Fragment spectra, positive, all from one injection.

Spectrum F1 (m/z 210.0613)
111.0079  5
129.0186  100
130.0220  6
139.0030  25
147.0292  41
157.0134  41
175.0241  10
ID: [M+NH4]+, C6H8O7, O=C(O)CC(O)(CC(=O)O)C(=O)O, Citric acid [level 2] No standard was run, so an isomer is possible. It comes off at 53 s.
Annotated peaks: m/z 175.0241 C6H7O6+ | m/z 157.0134 C6H5O5+ | m/z 147.0292 C5H7O5+ | m/z 129.0186 C5H5O4+ | m/z 111.0079 C5H3O3+

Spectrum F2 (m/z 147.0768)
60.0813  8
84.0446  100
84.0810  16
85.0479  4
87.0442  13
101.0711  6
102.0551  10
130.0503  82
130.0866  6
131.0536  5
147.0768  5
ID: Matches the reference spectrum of Glutamine. Formula C5H10N2O3, ion [M+H]+, structure C(CC(N)C(=O)O)C(N)=O. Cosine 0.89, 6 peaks. It comes off at 39 s.
Annotated peaks: m/z 147.0768 precursor | m/z 130.0503 C5H8NO3+ | m/z 102.0551 C4H8NO2+ | m/z 101.0711 C4H9N2O+ | m/z 84.0446 C4H6NO+

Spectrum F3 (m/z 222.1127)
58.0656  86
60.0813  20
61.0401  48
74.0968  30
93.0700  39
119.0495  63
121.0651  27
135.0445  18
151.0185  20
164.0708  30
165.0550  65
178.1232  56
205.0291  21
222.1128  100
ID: Ion formula C12H16NO3+; adduct and structure open. Estimated probability 1.00. It comes off at 51 s.
Annotated peaks: m/z 222.1128 precursor | m/z 178.1232 C11H16NO+ | m/z 165.0550 C9H9O3+ | m/z 164.0708 C9H10NO2+ | m/z 135.0445 C8H7O2+ | m/z 121.0651 C8H9O+ | m/z 119.0495 C8H7O+ | m/z 93.0700 C7H9+ | m/z 74.0968 C4H12N+ | m/z 60.0813 C3H10N+ | m/z 58.0656 C3H8N+

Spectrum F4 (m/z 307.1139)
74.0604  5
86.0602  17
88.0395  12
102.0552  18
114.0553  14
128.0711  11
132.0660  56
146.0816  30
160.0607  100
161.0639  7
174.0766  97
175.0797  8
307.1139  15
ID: Likely formula C11H18N2O8 ([M+H]+, ion C11H19N2O8+). Estimated probability 1.00. It comes off at 56 s.
Annotated peaks: m/z 307.1139 precursor | m/z 174.0766 C7H12NO4+ | m/z 160.0607 C6H10NO4+ | m/z 146.0816 C6H12NO3+ | m/z 132.0660 C5H10NO3+ | m/z 128.0711 C6H10NO2+ | m/z 114.0553 C5H8NO2+ | m/z 102.0552 C4H8NO2+ | m/z 88.0395 C3H6NO2+ | m/z 86.0602 C4H8NO+ | m/z 74.0604 C3H8NO+
Candidates for C11H18N2O8 [M+H]+, with the chance of each: CC(C(=O)O)N(CCN(CC(=O)O)CC(=O)O)CC(=O)O 0.14 | COC(=O)CN(CCN(CC(=O)O)CC(=O)O)CC(=O)O (in silico) 0.04 | CC(CN(CC(=O)O)CC(=O)O)N(CC(=O)O)CC(=O)O 0.03 | not listed 0.79

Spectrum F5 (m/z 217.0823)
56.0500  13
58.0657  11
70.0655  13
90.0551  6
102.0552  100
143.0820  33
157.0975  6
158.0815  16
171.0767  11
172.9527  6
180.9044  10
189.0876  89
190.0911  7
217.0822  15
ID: Likely formula C8H12N2O5 ([M+H]+, ion C8H13N2O5+). Estimated probability 0.82. It comes off at 41 s.
Annotated peaks: m/z 217.0822 precursor | m/z 189.0876 C7H13N2O4+ | m/z 171.0767 C7H11N2O3+ | m/z 158.0815 C7H12NO3+ | m/z 143.0820 C6H11N2O2+ | m/z 102.0552 C4H8NO2+ | m/z 90.0551 C3H8NO2+ | m/z 70.0655 C4H8N+ | m/z 58.0657 C3H8N+ | m/z 56.0500 C3H6N+
Candidates, with the chance of each: Ethylenediaminetriacetic acid, O=C(O)CNCCN(CC(=O)O)CC(=O)O as [M+H-H2O]+ 0.06 | 2-[4-(carboxymethyl)-3-oxopiperazin-1-yl]acetic acid, O=C(O)CN1CCN(CC(=O)O)C(=O)C1 as [M+H]+ 0.04 | not listed 0.90

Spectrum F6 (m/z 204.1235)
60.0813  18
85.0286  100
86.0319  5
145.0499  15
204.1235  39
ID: C9H18NO4, seen as [M]+. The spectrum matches Acetylcarnitine, CC(=O)OC(CC(=O)O)C[N+](C)(C)C (MSI level 2). No standard was run, so an isomer is possible. It comes off at 43 s.
Annotated peaks: m/z 204.1235 precursor | m/z 145.0499 C6H9O4+ | m/z 85.0286 C4H5O2+ acylcarnitine marker | m/z 60.0813 C3H10N+ protonated trimethylamine

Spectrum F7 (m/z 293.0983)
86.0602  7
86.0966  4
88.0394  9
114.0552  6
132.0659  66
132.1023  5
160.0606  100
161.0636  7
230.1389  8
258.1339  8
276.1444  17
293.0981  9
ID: [M+H]+, C10H16N2O8, O=C(O)CN(CCN(CC(=O)O)CC(=O)O)CC(=O)O, EDTA [level 2] Stereochemistry is not determined. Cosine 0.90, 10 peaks. It comes off at 57 s.
Annotated peaks: m/z 293.0981 precursor | m/z 160.0606 C6H10NO4+ | m/z 132.1023 C6H14NO2+ | m/z 132.0659 C5H10NO3+ | m/z 114.0552 C5H8NO2+ | m/z 88.0394 C3H6NO2+ | m/z 86.0602 C4H8NO+

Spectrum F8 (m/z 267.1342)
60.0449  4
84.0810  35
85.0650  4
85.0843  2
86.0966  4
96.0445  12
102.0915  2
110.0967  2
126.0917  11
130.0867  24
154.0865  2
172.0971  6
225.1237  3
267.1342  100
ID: Likely formula C13H18N2O4 ([M+H]+, ion C13H19N2O4+). Estimated probability 0.72. It comes off at 58 s.
Annotated peaks: m/z 267.1342 precursor | m/z 225.1237 C11H17N2O3+ | m/z 172.0971 C8H14NO3+ | m/z 154.0865 C8H12NO2+ | m/z 130.0867 C6H12NO2+ | m/z 126.0917 C7H12NO+ | m/z 110.0967 C7H12N+ | m/z 102.0915 C5H12NO+ | m/z 96.0445 C5H6NO+ | m/z 86.0966 C5H12N+ | m/z 85.0650 C5H9O+ | m/z 84.0810 C5H10N+ | m/z 60.0449 C2H6NO+
Candidates for C13H18N2O4 [M+H]+, with the chance of each: CC(=O)NC(CCCCn1ccc(=O)cc1)C(=O)O (in silico) 0.12 | CC(=O)NC(CCCC[n+]1cccc(O)c1)C(=O)[O-] (in silico) 0.03 | not listed 0.85

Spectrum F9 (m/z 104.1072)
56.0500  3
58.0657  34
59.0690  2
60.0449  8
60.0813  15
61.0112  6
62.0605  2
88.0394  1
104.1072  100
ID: Choline, C[N+](C)(C)CCO; C5H14NO, [M]+. No standard was run. Estimated probability 0.90. It comes off at 47 s.
Annotated peaks: m/z 104.1072 precursor | m/z 62.0605 C2H8NO+ | m/z 60.0813 C3H10N+ protonated trimethylamine | m/z 60.0449 C2H6NO+ | m/z 58.0657 C3H8N+ dimethyliminium | m/z 56.0500 C3H6N+
Candidates for C5H14NO [M]+, with the chance of each: Choline, C[N+](C)(C)CCO 0.90 | not listed 0.10

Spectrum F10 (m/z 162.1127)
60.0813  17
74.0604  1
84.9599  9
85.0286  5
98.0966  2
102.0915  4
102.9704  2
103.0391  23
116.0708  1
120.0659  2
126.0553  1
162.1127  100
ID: Ion formula C7H16NO3+; adduct and structure open. Estimated probability 1.00. It comes off at 50 s.
Annotated peaks: m/z 162.1127 precursor | m/z 120.0659 C4H10NO3+ | m/z 116.0708 C5H10NO2+ | m/z 103.0391 C4H7O3+ | m/z 102.0915 C5H12NO+ | m/z 98.0966 C6H12N+ | m/z 85.0286 C4H5O2+ | m/z 74.0604 C3H8NO+ | m/z 60.0813 C3H10N+

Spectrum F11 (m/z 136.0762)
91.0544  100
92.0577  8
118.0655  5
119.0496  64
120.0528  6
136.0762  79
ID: Ion formula C8H10NO+; adduct and structure open. May be an in-source fragment. Estimated probability 1.00. It comes off at 57 s.
Annotated peaks: m/z 136.0762 precursor | m/z 119.0496 C8H7O+ | m/z 118.0655 C8H8N+ | m/z 91.0544 C7H7+

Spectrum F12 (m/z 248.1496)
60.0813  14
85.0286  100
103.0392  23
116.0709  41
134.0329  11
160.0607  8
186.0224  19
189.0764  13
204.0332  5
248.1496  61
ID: acylcarnitine; CAR 4:0;O; C11H21NO5; [M+H]+. It comes off at 53 s.
Annotated peaks: m/z 248.1496 precursor | m/z 189.0764 C8H13O5+ | m/z 160.0607 C6H10NO4+ | m/z 116.0709 C5H10NO2+ | m/z 103.0392 C4H7O3+ | m/z 85.0286 C4H5O2+ | m/z 60.0813 C3H10N+

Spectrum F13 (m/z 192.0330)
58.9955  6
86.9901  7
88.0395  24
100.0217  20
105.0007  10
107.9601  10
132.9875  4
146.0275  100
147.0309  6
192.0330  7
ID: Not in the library, but it fragments like a known compound (O=C(O)CC(NCCS)C(=O)O) offset by -2.0157 = -H2. That gives C6H9NO4S ([M+H]+). Likely change: two fewer hydrogens (one more ring or double bond). The link is tentative. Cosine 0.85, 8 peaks. It comes off at 44 s.
Annotated peaks: m/z 192.0330 precursor | m/z 146.0275 C5H8NO2S+ | m/z 105.0007 C3H5O2S+ | m/z 100.0217 C4H6NS+ | m/z 88.0395 C3H6NO2+ | m/z 86.9901 C3H3OS+ | m/z 58.9955 C2H3S+

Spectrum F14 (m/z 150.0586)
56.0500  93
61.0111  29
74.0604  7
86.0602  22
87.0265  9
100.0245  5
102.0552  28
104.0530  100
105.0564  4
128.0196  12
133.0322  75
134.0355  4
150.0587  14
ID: Neutral formula C5H11NO2S ([M+H]+); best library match Methionine, SMILES CSCCC(N)C(=O)O. Isomers are not excluded. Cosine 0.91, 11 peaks. It comes off at 44 s.
Annotated peaks: m/z 150.0587 precursor | m/z 133.0322 C5H9O2S+ | m/z 104.0530 C4H10NS+ | m/z 102.0552 C4H8NO2+ | m/z 87.0265 C4H7S+ | m/z 74.0604 C3H8NO+ | m/z 61.0111 C2H5S+ | m/z 56.0500 C3H6N+

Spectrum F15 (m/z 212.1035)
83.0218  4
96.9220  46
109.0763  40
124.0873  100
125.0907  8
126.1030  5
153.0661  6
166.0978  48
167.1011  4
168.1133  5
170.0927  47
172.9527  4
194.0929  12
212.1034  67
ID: C9H13N3O3, [M+H]+: N-Acetyl-3-methylhistidine or an isomer (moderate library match). CC(=O)NC(Cc1cncn1C)C(=O)O. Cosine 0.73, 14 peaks. It comes off at 42 s.
Annotated peaks: m/z 212.1034 precursor | m/z 194.0929 C9H12N3O2+ | m/z 170.0927 C7H12N3O2+ | m/z 168.1133 C8H14N3O+ | m/z 166.0978 C8H12N3O+ | m/z 153.0661 C7H9N2O2+ | m/z 126.1030 C6H12N3+ | m/z 124.0873 C6H10N3+ | m/z 109.0763 C6H9N2+

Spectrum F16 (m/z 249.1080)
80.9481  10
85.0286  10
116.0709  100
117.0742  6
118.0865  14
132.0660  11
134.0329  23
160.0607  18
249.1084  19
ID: Likely formula C9H16N2O6 ([M+H]+, ion C9H17N2O6+). Class: Carboxylic acids and derivatives. Estimated probability 0.94. It comes off at 42 s.
Annotated peaks: m/z 249.1084 precursor | m/z 160.0607 C6H10NO4+ | m/z 132.0660 C5H10NO3+ | m/z 118.0865 C5H12NO2+ | m/z 116.0709 C5H10NO2+ | m/z 85.0286 C4H5O2+
Candidates for C9H16N2O6 [M+H]+, with the chance of each: 2-[2-[bis(carboxymethyl)amino]ethyl-methylamino]acetic acid, CN(CCN(CC(=O)O)CC(=O)O)CC(=O)O 0.44 | not listed 0.56

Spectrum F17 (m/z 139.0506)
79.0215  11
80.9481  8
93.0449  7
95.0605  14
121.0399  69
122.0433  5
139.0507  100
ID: Neutral formula C6H6N2O2 ([M+H]+); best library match Urocanic acid, SMILES O=C(O)C=Cc1c[nH]cn1. Regioisomers cannot be ruled out by MS2. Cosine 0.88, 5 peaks. It comes off at 42 s.
Annotated peaks: m/z 139.0507 precursor | m/z 121.0399 C6H5N2O+ | m/z 95.0605 C5H7N2+ | m/z 93.0449 C5H5N2+

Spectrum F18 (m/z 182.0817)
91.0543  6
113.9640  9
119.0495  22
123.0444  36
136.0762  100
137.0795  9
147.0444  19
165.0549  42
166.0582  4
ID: Level 2: Tyrosine | C9H11NO3 | [M+H]+ | NC(Cc1ccc(O)cc1)C(=O)O. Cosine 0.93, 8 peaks. It comes off at 55 s.
Annotated peaks: m/z 165.0549 C9H9O3+ | m/z 147.0444 C9H7O2+ | m/z 136.0762 C8H10NO+ | m/z 123.0444 C7H7O2+ | m/z 119.0495 C8H7O+ | m/z 91.0543 C7H7+

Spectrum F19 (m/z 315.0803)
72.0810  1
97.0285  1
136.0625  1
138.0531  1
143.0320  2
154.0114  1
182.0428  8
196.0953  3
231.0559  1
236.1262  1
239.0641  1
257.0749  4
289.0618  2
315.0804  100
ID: Level 3: C10H16N2O8 | [M+Na]+ | EDTA or isomer | O=C(O)CN(CCN(CC(=O)O)CC(=O)O)CC(=O)O. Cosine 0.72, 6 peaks. It comes off at 56 s.
Annotated peaks: m/z 315.0804 precursor | m/z 257.0749 C8H14N2NaO6+ | m/z 239.0641 C8H12N2NaO5+ | m/z 182.0428 C6H9NNaO4+ | m/z 154.0114 C4H5NNaO4+ | m/z 138.0531 C5H9NNaO2+ | m/z 72.0810 C4H10N+

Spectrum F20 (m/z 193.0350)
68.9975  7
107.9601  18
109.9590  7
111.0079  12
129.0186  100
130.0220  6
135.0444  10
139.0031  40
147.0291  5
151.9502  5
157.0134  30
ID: C6H8O7, seen as [M+H]+. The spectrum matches Citric acid, O=C(O)CC(O)(CC(=O)O)C(=O)O (MSI level 2). No standard was run, so an isomer is possible. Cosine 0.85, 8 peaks. It comes off at 56 s.
Annotated peaks: m/z 157.0134 C6H5O5+ | m/z 147.0291 C5H7O5+ | m/z 129.0186 C5H5O4+ | m/z 111.0079 C5H3O3+ | m/z 68.9975 C3HO2+

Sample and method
Sample origin: Rattus norvegicus
Mass spectrometer: Q Exactive
Run details: sex: male; time: baseline
Dataset: Nicotine Feeding Response Metabolomics
Accession: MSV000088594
